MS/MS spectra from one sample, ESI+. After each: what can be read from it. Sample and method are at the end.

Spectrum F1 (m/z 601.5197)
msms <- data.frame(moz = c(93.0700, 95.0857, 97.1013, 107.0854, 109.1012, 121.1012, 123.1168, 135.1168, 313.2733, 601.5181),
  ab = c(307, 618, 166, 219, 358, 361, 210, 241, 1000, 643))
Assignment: Ion C39H69O4+, likely [M+H-H2O]+ of C39H70O5; structure open. Likely class: Glycerolipids. Eluted at 2691 s.
Peaks:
- 601.5181 = precursor
- 313.2733 = C19H37O3+
- 135.1168 = C10H15+
- 123.1168 = C9H15+
- 121.1012 = C9H13+
- 109.1012 = C8H13+
- 107.0854 = C8H11+
- 97.1013 = C7H13+
- 95.0857 = C7H11+
- 93.0700 = C7H9+

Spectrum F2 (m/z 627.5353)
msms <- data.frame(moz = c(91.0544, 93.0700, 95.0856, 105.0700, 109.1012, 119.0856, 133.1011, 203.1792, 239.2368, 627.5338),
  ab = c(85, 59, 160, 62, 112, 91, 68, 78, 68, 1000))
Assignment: Ion C41H71O4+, likely [M+H-H2O]+ of C41H72O5; structure open. Likely class: Glycerolipids. Eluted at 2708 s.
Peaks:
- 627.5338 = precursor
- 239.2368 = C16H31O+
- 203.1792 = C15H23+
- 133.1011 = C10H13+
- 119.0856 = C9H11+
- 109.1012 = C8H13+
- 105.0700 = C8H9+
- 95.0856 = C7H11+
- 93.0700 = C7H9+
- 91.0544 = C7H7+

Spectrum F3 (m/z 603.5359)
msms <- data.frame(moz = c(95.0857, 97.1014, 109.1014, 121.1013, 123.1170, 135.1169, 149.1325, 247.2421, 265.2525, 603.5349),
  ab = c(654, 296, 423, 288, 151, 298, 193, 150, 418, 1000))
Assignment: Ion C39H71O4+, likely [M+H-H2O]+ of C39H72O5; structure open. Likely class: Glycerolipids. Eluted at 2727 s.
Peaks:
- 603.5349 = precursor
- 265.2525 = C18H33O+
- 247.2421 = C18H31+
- 149.1325 = C11H17+
- 135.1169 = C10H15+
- 123.1170 = C9H15+
- 121.1013 = C9H13+
- 109.1014 = C8H13+
- 97.1014 = C7H13+
- 95.0857 = C7H11+

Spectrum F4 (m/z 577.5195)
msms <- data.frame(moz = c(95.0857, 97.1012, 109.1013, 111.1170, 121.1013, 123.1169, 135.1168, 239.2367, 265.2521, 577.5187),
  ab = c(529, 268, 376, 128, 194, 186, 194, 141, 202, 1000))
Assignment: The ion is C37H69O4+. Likely class: Glycerolipids. Eluted at 2736 s.
Peaks:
- 577.5187 = precursor
- 265.2521 = C18H33O+
- 239.2367 = C16H31O+
- 135.1168 = C10H15+
- 123.1169 = C9H15+
- 121.1013 = C9H13+
- 111.1170 = C8H15+
- 109.1013 = C8H13+
- 97.1012 = C7H13+
- 95.0857 = C7H11+

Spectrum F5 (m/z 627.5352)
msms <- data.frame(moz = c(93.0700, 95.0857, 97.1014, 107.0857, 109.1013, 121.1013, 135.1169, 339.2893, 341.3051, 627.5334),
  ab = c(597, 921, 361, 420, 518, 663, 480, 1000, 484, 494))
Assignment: Ion C41H71O4+, likely [M+H-H2O]+ of C41H72O5; structure open. Eluted at 2772 s.
Peaks:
- 627.5334 = precursor
- 341.3051 = C21H41O3+
- 339.2893 = C21H39O3+
- 135.1169 = C10H15+
- 121.1013 = C9H13+
- 109.1013 = C8H13+
- 107.0857 = C8H11+
- 97.1014 = C7H13+
- 95.0857 = C7H11+
- 93.0700 = C7H9+

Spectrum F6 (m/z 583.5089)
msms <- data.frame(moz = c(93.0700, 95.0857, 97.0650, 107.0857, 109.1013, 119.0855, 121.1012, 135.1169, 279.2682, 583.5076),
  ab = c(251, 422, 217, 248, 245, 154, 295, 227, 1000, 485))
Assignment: Best ion formula, uncertain: C39H67O3+. Eluted at 2780 s.
Peaks:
- 583.5076 = precursor
- 279.2682 = C19H35O+
- 135.1169 = C10H15+
- 121.1012 = C9H13+
- 119.0855 = C9H11+
- 109.1013 = C8H13+
- 107.0857 = C8H11+
- 97.0650 = C6H9O+
- 95.0857 = C7H11+
- 93.0700 = C7H9+

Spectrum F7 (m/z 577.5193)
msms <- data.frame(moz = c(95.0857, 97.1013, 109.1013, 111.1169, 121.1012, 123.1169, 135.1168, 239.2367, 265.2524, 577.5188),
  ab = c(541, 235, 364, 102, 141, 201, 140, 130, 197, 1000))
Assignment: The ion is C37H69O4+. Eluted at 2797 s.
Peaks:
- 577.5188 = precursor
- 265.2524 = C18H33O+
- 239.2367 = C16H31O+
- 135.1168 = C10H15+
- 123.1169 = C9H15+
- 121.1012 = C9H13+
- 111.1169 = C8H15+
- 109.1013 = C8H13+
- 97.1013 = C7H13+
- 95.0857 = C7H11+

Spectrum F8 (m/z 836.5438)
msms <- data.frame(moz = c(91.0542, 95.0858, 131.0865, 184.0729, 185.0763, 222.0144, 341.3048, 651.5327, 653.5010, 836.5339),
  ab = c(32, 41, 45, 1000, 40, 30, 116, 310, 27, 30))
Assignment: Fragments are those of a phosphatidylserine. Mass fits PS 40:6, C46H78NO10P, as [M+H]+. Eluted at 2846 s.
Peaks:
- 341.3048 = C21H41O3+
- 131.0865 = C10H11+
- 95.0858 = C7H11+

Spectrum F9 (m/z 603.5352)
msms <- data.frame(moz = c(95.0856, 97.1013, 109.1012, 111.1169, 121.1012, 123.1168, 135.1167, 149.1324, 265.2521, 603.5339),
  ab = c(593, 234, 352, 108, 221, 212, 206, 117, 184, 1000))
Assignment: Ion C39H71O4+, likely [M+H-H2O]+ of C39H72O5; structure open. Likely class: Glycerolipids. Eluted at 2848 s.
Peaks:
- 603.5339 = precursor
- 265.2521 = C18H33O+
- 149.1324 = C11H17+
- 135.1167 = C10H15+
- 123.1168 = C9H15+
- 121.1012 = C9H13+
- 111.1169 = C8H15+
- 109.1012 = C8H13+
- 97.1013 = C7H13+
- 95.0856 = C7H11+

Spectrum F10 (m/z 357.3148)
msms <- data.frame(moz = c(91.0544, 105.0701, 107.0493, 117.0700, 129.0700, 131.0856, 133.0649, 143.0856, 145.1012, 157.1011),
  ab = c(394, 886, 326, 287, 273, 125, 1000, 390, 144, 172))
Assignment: Best ion formula, uncertain: C25H41O+. Eluted at 2856 s.
Peaks:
- 157.1011 = C12H13+
- 145.1012 = C11H13+
- 143.0856 = C11H11+
- 133.0649 = C9H9O+
- 131.0856 = C10H11+
- 129.0700 = C10H9+
- 117.0700 = C9H9+
- 107.0493 = C7H7O+
- 105.0701 = C8H9+
- 91.0544 = C7H7+

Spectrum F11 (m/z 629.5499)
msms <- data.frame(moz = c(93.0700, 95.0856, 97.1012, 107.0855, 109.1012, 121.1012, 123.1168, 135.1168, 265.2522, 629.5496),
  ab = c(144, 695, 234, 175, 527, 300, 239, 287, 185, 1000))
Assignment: Best ion formula, uncertain: C41H73O4+. Eluted at 2858 s.
Peaks:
- 629.5496 = precursor
- 265.2522 = C18H33O+
- 135.1168 = C10H15+
- 123.1168 = C9H15+
- 121.1012 = C9H13+
- 109.1012 = C8H13+
- 107.0855 = C8H11+
- 97.1012 = C7H13+
- 95.0856 = C7H11+
- 93.0700 = C7H9+

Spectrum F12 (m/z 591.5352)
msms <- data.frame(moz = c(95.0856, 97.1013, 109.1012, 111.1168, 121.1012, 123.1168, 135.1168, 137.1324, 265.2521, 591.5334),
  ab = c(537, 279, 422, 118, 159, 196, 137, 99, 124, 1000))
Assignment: Ion C38H71O4+, likely [M+H-H2O]+ of C38H72O5; structure open. Eluted at 2876 s.
Peaks:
- 591.5334 = precursor
- 265.2521 = C18H33O+
- 137.1324 = C10H17+
- 135.1168 = C10H15+
- 123.1168 = C9H15+
- 121.1012 = C9H13+
- 111.1168 = C8H15+
- 109.1012 = C8H13+
- 97.1013 = C7H13+
- 95.0856 = C7H11+

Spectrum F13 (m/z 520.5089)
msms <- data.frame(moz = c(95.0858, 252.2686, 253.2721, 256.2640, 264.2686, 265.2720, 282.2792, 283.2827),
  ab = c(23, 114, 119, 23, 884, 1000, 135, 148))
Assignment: Head-group and chain ions give ceramide: Cer 18:1;O2/16:0, C34H67NO3, [M+H-H2O]+. Eluted at 2886 s.
Peaks:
- 282.2792 = C18H36NO+
- 264.2686 = C18H34N+
- 252.2686 = C17H34N+

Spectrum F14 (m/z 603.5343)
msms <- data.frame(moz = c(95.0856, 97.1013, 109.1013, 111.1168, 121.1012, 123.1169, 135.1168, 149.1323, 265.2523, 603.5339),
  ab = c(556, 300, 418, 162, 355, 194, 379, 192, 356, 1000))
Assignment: Ion C39H71O4+, likely [M+H-H2O]+ of C39H72O5; structure open. Likely class: Glycerolipids. Eluted at 2910 s.
Peaks:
- 603.5339 = precursor
- 265.2523 = C18H33O+
- 149.1323 = C11H17+
- 135.1168 = C10H15+
- 123.1169 = C9H15+
- 121.1012 = C9H13+
- 111.1168 = C8H15+
- 109.1013 = C8H13+
- 97.1013 = C7H13+
- 95.0856 = C7H11+

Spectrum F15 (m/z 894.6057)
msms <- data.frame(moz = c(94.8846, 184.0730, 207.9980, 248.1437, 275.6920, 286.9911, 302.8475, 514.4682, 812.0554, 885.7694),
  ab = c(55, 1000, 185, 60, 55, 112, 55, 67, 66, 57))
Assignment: Formula only (level 4): ion C53H85NO8P+; adduct uncertain. Eluted at 2953 s.
Peaks:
- 248.1437 = C18H18N+
- 184.0730 = C5H15NO4P+

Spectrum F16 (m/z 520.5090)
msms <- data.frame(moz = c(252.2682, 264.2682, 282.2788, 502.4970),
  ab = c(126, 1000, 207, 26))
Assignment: [M+H-H2O]+ of Cer 18:1;O2/16:0, C34H67NO3 (rule-based lipid annotation). Eluted at 3006 s.
Peaks:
- 282.2788 = C18H36NO+
- 264.2682 = C18H34N+
- 252.2682 = C17H34N+

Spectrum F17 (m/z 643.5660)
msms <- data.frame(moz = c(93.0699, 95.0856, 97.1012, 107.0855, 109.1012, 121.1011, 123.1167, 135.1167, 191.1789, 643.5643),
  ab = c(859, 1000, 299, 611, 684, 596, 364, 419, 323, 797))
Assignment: Best ion formula, uncertain: C42H75O4+. Eluted at 3053 s.
Peaks:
- 643.5643 = precursor
- 191.1789 = C14H23+
- 135.1167 = C10H15+
- 123.1167 = C9H15+
- 121.1011 = C9H13+
- 109.1012 = C8H13+
- 107.0855 = C8H11+
- 97.1012 = C7H13+
- 95.0856 = C7H11+
- 93.0699 = C7H9+

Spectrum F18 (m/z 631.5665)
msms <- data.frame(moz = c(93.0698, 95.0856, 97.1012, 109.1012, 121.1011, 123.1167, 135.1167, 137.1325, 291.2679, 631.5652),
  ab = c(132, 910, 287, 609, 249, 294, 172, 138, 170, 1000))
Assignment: Best ion formula, uncertain: C41H75O4+. Eluted at 3062 s.
Peaks:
- 631.5652 = precursor
- 291.2679 = C20H35O+
- 137.1325 = C10H17+
- 135.1167 = C10H15+
- 123.1167 = C9H15+
- 121.1011 = C9H13+
- 109.1012 = C8H13+
- 97.1012 = C7H13+
- 95.0856 = C7H11+
- 93.0698 = C7H9+

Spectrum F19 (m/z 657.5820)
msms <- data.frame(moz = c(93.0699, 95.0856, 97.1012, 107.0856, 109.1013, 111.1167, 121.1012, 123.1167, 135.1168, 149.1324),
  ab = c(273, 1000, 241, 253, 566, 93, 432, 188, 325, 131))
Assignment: Ion C43H77O4+, likely [M+H-H2O]+ of C43H78O5; structure open. Likely class: Glycerolipids. Eluted at 3100 s.
Peaks:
- 149.1324 = C11H17+
- 135.1168 = C10H15+
- 123.1167 = C9H15+
- 121.1012 = C9H13+
- 111.1167 = C8H15+
- 109.1013 = C8H13+
- 107.0856 = C8H11+
- 97.1012 = C7H13+
- 95.0856 = C7H11+
- 93.0699 = C7H9+

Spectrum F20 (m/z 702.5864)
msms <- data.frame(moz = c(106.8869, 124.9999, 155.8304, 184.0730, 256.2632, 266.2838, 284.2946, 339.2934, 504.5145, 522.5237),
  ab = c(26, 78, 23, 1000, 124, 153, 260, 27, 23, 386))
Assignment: HexCer 34:0;O2, C40H79NO8, [M+H]+ (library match). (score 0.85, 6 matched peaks). Eluted at 3109 s.
Peaks:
- 522.5237 = C34H68NO2+
- 504.5145 = C34H66NO+
- 284.2946 = C18H38NO+
- 266.2838 = C18H36N+
- 256.2632 = C16H34NO+
- 184.0730 = C9H12O4+•

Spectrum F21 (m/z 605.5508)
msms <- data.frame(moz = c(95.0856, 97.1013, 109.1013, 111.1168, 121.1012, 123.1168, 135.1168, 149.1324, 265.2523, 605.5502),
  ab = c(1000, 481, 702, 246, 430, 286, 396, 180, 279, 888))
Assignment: Ion C39H73O4+, likely [M+H-H2O]+ of C39H74O5; structure open. Likely class: Glycerolipids. Eluted at 3115 s.
Peaks:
- 605.5502 = precursor
- 265.2523 = C18H33O+
- 149.1324 = C11H17+
- 135.1168 = C10H15+
- 123.1168 = C9H15+
- 121.1012 = C9H13+
- 111.1168 = C8H15+
- 109.1013 = C8H13+
- 97.1013 = C7H13+
- 95.0856 = C7H11+

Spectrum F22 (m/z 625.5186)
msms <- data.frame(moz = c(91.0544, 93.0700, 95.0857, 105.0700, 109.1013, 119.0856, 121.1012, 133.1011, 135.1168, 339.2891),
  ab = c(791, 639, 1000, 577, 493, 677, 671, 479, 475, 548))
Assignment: Ion C41H69O4+, likely [M+H-H2O]+ of C41H70O5; structure open. Likely class: Glycerolipids. Eluted at 3134 s.
Peaks:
- 339.2891 = C21H39O3+
- 135.1168 = C10H15+
- 133.1011 = C10H13+
- 121.1012 = C9H13+
- 119.0856 = C9H11+
- 109.1013 = C8H13+
- 105.0700 = C8H9+
- 95.0857 = C7H11+
- 93.0700 = C7H9+
- 91.0544 = C7H7+

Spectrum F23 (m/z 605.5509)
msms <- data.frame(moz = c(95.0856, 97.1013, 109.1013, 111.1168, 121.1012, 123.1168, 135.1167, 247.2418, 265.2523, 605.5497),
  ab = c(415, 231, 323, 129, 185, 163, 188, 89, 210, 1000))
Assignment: Ion C39H73O4+, likely [M+H-H2O]+ of C39H74O5; structure open. Eluted at 3177 s.
Peaks:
- 605.5497 = precursor
- 265.2523 = C18H33O+
- 247.2418 = C18H31+
- 135.1167 = C10H15+
- 123.1168 = C9H15+
- 121.1012 = C9H13+
- 111.1168 = C8H15+
- 109.1013 = C8H13+
- 97.1013 = C7H13+
- 95.0856 = C7H11+

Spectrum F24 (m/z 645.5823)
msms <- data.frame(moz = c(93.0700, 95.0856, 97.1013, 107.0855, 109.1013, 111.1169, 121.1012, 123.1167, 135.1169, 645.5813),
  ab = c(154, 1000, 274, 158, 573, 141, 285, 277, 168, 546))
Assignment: Ion C42H77O4+, likely [M+H-H2O]+ of C42H78O5; structure open. Likely class: Glycerolipids. Eluted at 3179 s.
Peaks:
- 645.5813 = precursor
- 135.1169 = C10H15+
- 123.1167 = C9H15+
- 121.1012 = C9H13+
- 111.1169 = C8H15+
- 109.1013 = C8H13+
- 107.0855 = C8H11+
- 97.1013 = C7H13+
- 95.0856 = C7H11+
- 93.0700 = C7H9+

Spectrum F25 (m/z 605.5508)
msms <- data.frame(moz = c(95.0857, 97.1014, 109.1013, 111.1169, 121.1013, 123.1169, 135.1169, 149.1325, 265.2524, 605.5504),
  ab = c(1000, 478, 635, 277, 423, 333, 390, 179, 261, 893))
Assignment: Ion C39H73O4+, likely [M+H-H2O]+ of C39H74O5; structure open. Eluted at 3269 s.
Peaks:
- 605.5504 = precursor
- 265.2524 = C18H33O+
- 149.1325 = C11H17+
- 135.1169 = C10H15+
- 123.1169 = C9H15+
- 121.1013 = C9H13+
- 111.1169 = C8H15+
- 109.1013 = C8H13+
- 97.1014 = C7H13+
- 95.0857 = C7H11+

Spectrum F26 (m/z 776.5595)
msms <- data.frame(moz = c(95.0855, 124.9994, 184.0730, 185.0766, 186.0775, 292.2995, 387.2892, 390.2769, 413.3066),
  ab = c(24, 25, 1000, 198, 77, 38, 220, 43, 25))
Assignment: The ion is C45H79NO7P+. Likely class: Glycerophospholipids. Eluted at 3321 s.
Peaks:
- 390.2769 = C20H41NO4P+
- 387.2892 = C25H39O3+
- 184.0730 = C5H15NO4P+

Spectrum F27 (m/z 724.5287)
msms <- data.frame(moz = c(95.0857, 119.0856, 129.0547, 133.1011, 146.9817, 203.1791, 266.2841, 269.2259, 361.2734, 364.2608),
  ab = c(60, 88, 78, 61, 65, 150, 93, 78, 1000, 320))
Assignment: The ion is C41H75NO7P+. Eluted at 3322 s.
Peaks:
- 364.2608 = C18H39NO4P+
- 361.2734 = C23H37O3+
- 269.2259 = C20H29+
- 266.2841 = C18H36N+
- 203.1791 = C15H23+
- 133.1011 = C10H13+
- 129.0547 = C6H9O3+
- 119.0856 = C9H11+
- 95.0857 = C7H11+

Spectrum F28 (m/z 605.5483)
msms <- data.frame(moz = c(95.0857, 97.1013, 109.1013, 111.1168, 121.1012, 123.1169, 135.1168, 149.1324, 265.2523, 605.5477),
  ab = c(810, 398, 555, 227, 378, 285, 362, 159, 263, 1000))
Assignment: Ion C39H73O4+, likely [M+H-H2O]+ of C39H74O5; structure open. Eluted at 3331 s.
Peaks:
- 605.5477 = precursor
- 265.2523 = C18H33O+
- 149.1324 = C11H17+
- 135.1168 = C10H15+
- 123.1169 = C9H15+
- 121.1012 = C9H13+
- 111.1168 = C8H15+
- 109.1013 = C8H13+
- 97.1013 = C7H13+
- 95.0857 = C7H11+

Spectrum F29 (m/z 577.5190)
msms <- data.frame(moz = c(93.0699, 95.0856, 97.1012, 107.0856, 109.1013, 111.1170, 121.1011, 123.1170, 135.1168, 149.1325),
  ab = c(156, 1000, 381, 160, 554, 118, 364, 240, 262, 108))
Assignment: The ion is C37H69O4+. Likely class: Glycerolipids. Eluted at 3339 s.
Peaks:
- 149.1325 = C11H17+
- 135.1168 = C10H15+
- 123.1170 = C9H15+
- 121.1011 = C9H13+
- 111.1170 = C8H15+
- 109.1013 = C8H13+
- 107.0856 = C8H11+
- 97.1012 = C7H13+
- 95.0856 = C7H11+
- 93.0699 = C7H9+

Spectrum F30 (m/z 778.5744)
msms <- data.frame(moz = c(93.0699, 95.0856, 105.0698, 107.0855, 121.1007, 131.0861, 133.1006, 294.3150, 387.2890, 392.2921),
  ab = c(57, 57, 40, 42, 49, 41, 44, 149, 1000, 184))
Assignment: The ion is C45H81NO7P+. Likely class: Glycerophospholipids. Eluted at 3437 s.
Peaks:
- 392.2921 = C20H43NO4P+
- 387.2890 = C25H39O3+
- 294.3150 = C20H40N+
- 133.1006 = C10H13+
- 131.0861 = C10H11+
- 121.1007 = C9H13+
- 107.0855 = C8H11+
- 105.0698 = C8H9+
- 95.0856 = C7H11+
- 93.0699 = C7H9+

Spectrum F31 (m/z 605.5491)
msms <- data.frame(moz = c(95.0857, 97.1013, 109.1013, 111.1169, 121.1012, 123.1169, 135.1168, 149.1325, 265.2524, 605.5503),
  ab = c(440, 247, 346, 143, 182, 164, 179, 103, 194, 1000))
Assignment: Ion C39H73O4+, likely [M+H-H2O]+ of C39H74O5; structure open. Eluted at 3452 s.
Peaks:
- 605.5503 = precursor
- 265.2524 = C18H33O+
- 149.1325 = C11H17+
- 135.1168 = C10H15+
- 123.1169 = C9H15+
- 121.1012 = C9H13+
- 111.1169 = C8H15+
- 109.1013 = C8H13+
- 97.1013 = C7H13+
- 95.0857 = C7H11+

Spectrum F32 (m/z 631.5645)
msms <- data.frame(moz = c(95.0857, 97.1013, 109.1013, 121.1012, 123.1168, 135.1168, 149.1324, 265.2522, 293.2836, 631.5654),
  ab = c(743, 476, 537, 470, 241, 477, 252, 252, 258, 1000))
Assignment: Best ion formula, uncertain: C41H75O4+. Eluted at 3477 s.
Peaks:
- 631.5654 = precursor
- 293.2836 = C20H37O+
- 265.2522 = C18H33O+
- 149.1324 = C11H17+
- 135.1168 = C10H15+
- 123.1168 = C9H15+
- 121.1012 = C9H13+
- 109.1013 = C8H13+
- 97.1013 = C7H13+
- 95.0857 = C7H11+

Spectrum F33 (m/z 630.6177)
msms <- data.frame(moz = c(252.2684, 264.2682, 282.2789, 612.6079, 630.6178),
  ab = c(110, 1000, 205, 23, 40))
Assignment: [M+H-H2O]+ of Cer 18:1;O2/24:1, C42H81NO3 (rule-based lipid annotation). Eluted at 3503 s.
Peaks:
- 630.6178 = precursor
- 282.2789 = C18H36NO+
- 264.2682 = C18H34N+
- 252.2684 = C17H34N+

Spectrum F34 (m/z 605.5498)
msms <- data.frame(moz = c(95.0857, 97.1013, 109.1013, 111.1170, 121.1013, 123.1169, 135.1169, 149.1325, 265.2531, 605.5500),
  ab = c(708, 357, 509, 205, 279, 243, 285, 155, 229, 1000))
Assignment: Ion C39H73O4+, likely [M+H-H2O]+ of C39H74O5; structure open. Eluted at 3515 s.
Peaks:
- 605.5500 = precursor
- 265.2531 = C18H33O+
- 149.1325 = C11H17+
- 135.1169 = C10H15+
- 123.1169 = C9H15+
- 121.1013 = C9H13+
- 111.1170 = C8H15+
- 109.1013 = C8H13+
- 97.1013 = C7H13+
- 95.0857 = C7H11+

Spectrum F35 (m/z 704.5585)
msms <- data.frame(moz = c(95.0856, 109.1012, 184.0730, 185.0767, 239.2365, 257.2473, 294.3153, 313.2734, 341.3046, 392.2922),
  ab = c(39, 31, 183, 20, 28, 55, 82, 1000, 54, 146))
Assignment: [M+H]+ of PE O-34:1, C39H78NO7P; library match, given at the level the spectrum supports. Sum composition; the individual chains are not resolved. Eluted at 3539 s.
Peaks:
- 392.2922 = C20H43NO4P+
- 341.3046 = C21H41O3+
- 313.2734 = C19H37O3+
- 294.3153 = C20H40N+
- 257.2473 = C16H33O2+
- 239.2365 = C16H31O+
- 184.0730 = C5H15NO4P+
- 109.1012 = C8H13+
- 95.0856 = C7H11+

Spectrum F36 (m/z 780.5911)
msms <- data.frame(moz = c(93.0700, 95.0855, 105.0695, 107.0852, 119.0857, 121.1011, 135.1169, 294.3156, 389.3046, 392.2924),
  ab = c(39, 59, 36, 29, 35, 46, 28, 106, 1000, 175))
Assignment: The ion is C45H83NO7P+. Eluted at 3542 s.
Peaks:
- 392.2924 = C20H43NO4P+
- 389.3046 = C25H41O3+
- 294.3156 = C20H40N+
- 121.1011 = C9H13+
- 95.0855 = C7H11+

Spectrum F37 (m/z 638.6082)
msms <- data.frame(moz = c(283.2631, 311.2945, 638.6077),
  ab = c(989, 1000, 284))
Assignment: The ion is C40H80NO4+. Eluted at 3551 s.
Peaks:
- 638.6077 = precursor
- 311.2945 = C20H39O2+
- 283.2631 = C18H35O2+

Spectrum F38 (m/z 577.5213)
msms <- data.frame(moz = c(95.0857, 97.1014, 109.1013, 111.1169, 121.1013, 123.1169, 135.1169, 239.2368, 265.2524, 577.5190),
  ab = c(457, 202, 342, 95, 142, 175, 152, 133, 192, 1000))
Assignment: The ion is C37H69O4+. Likely class: Glycerolipids. Eluted at 3579 s.
Peaks:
- 577.5190 = precursor
- 265.2524 = C18H33O+
- 239.2368 = C16H31O+
- 135.1169 = C10H15+
- 123.1169 = C9H15+
- 121.1013 = C9H13+
- 111.1169 = C8H15+
- 109.1013 = C8H13+
- 97.1014 = C7H13+
- 95.0857 = C7H11+

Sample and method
Organism: Homo sapiens
Mass spectrometer: LTQ Orbitrap Velos
Method: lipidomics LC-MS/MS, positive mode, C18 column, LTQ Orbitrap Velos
Material: cultured lung cells, lipid extract
Treatment: mock infection
Strain: Calu-3
Time: 0 h
Extract: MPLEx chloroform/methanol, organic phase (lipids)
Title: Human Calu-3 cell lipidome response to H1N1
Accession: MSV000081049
